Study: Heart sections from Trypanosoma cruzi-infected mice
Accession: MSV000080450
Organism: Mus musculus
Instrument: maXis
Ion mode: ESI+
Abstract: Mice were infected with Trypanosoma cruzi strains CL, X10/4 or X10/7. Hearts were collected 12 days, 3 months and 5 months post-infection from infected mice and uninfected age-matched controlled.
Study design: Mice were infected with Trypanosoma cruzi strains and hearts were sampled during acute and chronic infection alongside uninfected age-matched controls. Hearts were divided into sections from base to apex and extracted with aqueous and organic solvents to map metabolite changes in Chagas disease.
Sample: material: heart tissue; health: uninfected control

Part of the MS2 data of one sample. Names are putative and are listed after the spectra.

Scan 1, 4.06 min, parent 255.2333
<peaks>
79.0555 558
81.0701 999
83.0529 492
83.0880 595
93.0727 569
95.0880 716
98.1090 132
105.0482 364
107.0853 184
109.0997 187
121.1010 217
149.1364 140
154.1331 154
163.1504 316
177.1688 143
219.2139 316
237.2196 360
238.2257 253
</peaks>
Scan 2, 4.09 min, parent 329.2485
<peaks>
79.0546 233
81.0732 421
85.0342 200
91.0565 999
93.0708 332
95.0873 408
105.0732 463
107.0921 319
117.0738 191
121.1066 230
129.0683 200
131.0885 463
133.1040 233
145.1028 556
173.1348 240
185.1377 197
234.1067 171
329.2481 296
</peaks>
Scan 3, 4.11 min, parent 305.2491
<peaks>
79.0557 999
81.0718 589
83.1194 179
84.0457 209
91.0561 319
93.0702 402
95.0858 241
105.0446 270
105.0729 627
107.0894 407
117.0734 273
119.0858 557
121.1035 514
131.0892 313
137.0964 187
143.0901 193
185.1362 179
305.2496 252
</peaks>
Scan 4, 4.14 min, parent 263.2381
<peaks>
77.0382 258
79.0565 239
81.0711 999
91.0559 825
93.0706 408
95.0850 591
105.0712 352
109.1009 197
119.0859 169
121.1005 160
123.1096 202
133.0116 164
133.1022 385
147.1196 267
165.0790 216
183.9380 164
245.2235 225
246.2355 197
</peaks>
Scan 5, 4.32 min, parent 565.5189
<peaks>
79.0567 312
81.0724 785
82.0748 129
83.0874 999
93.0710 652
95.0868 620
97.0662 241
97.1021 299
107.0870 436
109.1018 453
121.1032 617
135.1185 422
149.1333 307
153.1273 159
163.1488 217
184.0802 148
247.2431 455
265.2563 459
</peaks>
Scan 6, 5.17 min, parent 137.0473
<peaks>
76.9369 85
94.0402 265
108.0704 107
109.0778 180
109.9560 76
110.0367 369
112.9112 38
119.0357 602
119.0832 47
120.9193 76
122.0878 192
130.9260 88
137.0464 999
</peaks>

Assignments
1 (255.2333): Composition C16H31O2+; not identified further.
Peak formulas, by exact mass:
- 79.0555 = C6H7+ loss of C10H24O2
- 81.0701 = C6H9+ loss of C10H22O2
- 83.0880 = C6H11+ loss of C10H20O2
- 93.0727 = C7H9+ loss of C9H22O2
- 95.0880 = C7H11+ loss of C9H20O2
- 107.0853 = C8H11+ loss of C8H20O2
- 121.1010 = C9H13+ loss of C7H18O2
- 219.2139 = C16H27+ loss of 2 H2O
2 (329.2485): Composition C22H33O2+; not identified further.
Peak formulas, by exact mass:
- 79.0546 = C6H7+
- 91.0565 = C7H7+
- 93.0708 = C7H9+
- 95.0873 = C7H11+
- 131.0885 = C10H11+ loss of C12H22O2
- 133.1040 = C10H13+ loss of C12H20O2
- 145.1028 = C11H13+ loss of C11H20O2
- 173.1348 = C13H17+ loss of C9H16O2
- 329.2481 = precursor
3 (305.2491): Composition C20H33O2+; not identified further.
Peak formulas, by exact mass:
- 79.0557 = C6H7+
- 81.0718 = C6H9+
- 91.0561 = C7H7+
- 93.0702 = C7H9+
- 95.0858 = C7H11+
- 105.0729 = C8H9+
- 119.0858 = C9H11+ loss of C11H22O2
- 121.1035 = C9H13+ loss of C11H20O2
- 137.0964 = C9H13O+ loss of C11H20O
- 305.2496 = precursor
4 (263.2381): Composition C18H31O+; not identified further.
Peak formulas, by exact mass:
- 77.0382 = C6H5+ loss of C12H26O
- 79.0565 = C6H7+ loss of C12H24O
- 81.0711 = C6H9+ loss of C12H22O
- 91.0559 = C7H7+ loss of C11H24O
- 93.0706 = C7H9+ loss of C11H22O
- 95.0850 = C7H11+ loss of C11H20O
- 105.0712 = C8H9+ loss of C10H22O
- 109.1009 = C8H13+ loss of C10H18O
- 119.0859 = C9H11+ loss of C9H20O
- 133.1022 = C10H13+ loss of C8H18O
- 147.1196 = C11H15+ loss of C7H16O
5 (565.5189): Composition C36H69O4+; not identified further.
Peak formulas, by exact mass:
- 79.0567 = C6H7+
- 81.0724 = C6H9+
- 83.0874 = C6H11+
- 93.0710 = C7H9+
- 95.0868 = C7H11+
- 97.0662 = C6H9O+
- 97.1021 = C7H13+
- 107.0870 = C8H11+
- 109.1018 = C8H13+
- 121.1032 = C9H13+
- 135.1185 = C10H15+
- 149.1333 = C11H17+
- 153.1273 = C10H17O+
- 163.1488 = C12H19+
- 247.2431 = C18H31+
- 265.2563 = C18H33O+
6 (137.0473): Likely formula C5H4N4O ([M+H]+, ion C5H5N4O+).
Chance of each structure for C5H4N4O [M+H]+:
- Hypoxanthine, Oc1ncnc2nc[nH]c12 0.13
- Allopurinol, Oc1ncnc2n[nH]cc12 0.07
- 2-Hydroxypurine, O=c1ncc2[nH]cnc2[nH]1 0.07
- none of these 0.73
Peak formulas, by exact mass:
- 94.0402 = C4H4N3+ loss of HNCO
- 110.0367 = C4H4N3O+ loss of HCN
- 119.0357 = C5H3N4+ loss of H2O
- 137.0464 = precursor
